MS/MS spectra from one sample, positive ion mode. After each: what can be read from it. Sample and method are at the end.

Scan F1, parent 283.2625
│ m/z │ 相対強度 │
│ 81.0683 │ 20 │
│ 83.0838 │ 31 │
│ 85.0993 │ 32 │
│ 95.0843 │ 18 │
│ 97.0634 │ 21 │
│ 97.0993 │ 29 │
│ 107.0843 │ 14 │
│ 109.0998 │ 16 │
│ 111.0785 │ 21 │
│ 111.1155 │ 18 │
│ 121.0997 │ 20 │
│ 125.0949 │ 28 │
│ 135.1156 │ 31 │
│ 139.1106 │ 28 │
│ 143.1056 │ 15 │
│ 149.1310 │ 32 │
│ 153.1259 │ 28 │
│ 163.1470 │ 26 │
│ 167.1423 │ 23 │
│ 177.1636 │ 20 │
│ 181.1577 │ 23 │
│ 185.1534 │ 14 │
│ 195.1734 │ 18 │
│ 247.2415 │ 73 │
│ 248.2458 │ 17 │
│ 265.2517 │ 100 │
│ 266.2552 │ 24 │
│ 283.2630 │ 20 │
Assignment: Ion formula C18H35O2+; adduct and structure open. Estimated probability 1.00. It comes off at 381 s.

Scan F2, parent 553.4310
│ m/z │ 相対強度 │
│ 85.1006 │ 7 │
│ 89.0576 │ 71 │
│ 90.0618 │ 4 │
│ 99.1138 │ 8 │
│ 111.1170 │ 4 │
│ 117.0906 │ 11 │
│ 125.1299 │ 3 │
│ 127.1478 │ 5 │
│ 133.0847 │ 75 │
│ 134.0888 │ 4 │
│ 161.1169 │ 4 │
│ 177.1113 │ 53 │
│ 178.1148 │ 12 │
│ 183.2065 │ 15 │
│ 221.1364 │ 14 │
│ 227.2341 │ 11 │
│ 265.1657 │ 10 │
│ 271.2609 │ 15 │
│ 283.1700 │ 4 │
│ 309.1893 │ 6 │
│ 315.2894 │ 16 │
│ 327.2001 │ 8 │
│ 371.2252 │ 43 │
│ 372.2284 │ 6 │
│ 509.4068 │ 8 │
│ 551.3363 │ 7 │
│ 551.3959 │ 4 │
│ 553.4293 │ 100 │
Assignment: C29H61O9+; most likely C29H60O9 as [M+H]+. No structure assigned. Estimated probability 0.97. It comes off at 405 s.
Structure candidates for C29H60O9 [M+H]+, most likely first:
  0.36 CCCCCCCCCCCCCOCCOCCOCCOCCOCCOCCOCCOCCO
  0.05 CC(C)CCCCCCCCCCOCCOCCOCCOCCOCCOCCOCCOCCO
  0.59 other

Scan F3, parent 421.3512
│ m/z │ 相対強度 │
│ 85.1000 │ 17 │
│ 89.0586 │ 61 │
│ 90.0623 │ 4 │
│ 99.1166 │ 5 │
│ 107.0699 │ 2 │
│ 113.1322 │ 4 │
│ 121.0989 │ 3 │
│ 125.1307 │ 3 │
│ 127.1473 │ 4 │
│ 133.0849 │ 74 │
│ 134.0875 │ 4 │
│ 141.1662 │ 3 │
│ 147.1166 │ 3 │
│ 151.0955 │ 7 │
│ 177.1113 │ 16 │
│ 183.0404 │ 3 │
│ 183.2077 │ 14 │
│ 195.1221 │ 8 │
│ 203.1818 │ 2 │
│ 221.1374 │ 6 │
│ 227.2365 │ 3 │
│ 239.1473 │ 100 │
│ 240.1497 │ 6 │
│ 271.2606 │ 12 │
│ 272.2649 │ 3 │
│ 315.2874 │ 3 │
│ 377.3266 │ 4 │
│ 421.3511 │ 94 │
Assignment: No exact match. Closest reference: Laureth-5, CCCCCCCCCCCCOCCOCCOCCOCCOCCO ([M+H]+ 407.3367), shifted by +14.0157 (+CH2). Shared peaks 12, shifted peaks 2. Likely C23H48O6, observed as [M+H]+. Likely change: one more CH2 (methylated form or homolog). The scaffold is a hypothesis. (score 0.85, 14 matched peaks). It comes off at 408 s.

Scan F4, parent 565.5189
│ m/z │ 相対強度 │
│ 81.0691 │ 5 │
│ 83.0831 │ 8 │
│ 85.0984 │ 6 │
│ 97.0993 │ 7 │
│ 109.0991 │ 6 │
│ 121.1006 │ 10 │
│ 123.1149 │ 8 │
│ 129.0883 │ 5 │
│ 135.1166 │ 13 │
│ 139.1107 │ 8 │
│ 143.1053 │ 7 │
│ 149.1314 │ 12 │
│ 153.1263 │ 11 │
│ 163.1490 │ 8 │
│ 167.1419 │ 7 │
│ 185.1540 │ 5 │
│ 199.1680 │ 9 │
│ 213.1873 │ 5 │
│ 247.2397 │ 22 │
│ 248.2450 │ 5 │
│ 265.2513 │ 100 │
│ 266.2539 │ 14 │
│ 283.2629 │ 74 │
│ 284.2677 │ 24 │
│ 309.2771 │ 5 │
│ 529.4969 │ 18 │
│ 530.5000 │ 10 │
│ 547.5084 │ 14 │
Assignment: Ion formula C36H69O4+; adduct and structure open. Estimated probability 1.00. It comes off at 458 s.

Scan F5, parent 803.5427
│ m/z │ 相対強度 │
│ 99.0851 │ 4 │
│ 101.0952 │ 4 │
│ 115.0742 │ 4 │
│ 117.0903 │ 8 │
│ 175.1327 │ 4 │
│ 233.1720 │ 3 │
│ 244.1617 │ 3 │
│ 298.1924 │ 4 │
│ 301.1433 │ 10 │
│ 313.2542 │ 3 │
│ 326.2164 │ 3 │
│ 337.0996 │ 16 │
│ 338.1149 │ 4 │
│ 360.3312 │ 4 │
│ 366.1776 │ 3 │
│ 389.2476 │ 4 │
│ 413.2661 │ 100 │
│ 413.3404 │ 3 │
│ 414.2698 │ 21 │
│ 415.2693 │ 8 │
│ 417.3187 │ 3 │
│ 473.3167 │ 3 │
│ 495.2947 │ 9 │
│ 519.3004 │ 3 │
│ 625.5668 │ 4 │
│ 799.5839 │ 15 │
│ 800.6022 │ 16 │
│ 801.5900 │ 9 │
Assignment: Ion formula C48H76NaO8+; adduct and structure open. Estimated probability 0.99. It comes off at 499 s.

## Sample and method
Organism: Homo sapiens
Acquired on: maXis
Study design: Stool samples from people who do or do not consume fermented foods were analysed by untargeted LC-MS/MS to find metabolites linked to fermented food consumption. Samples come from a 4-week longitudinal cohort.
Material: feces
Title: Danone fermentation study
Accession: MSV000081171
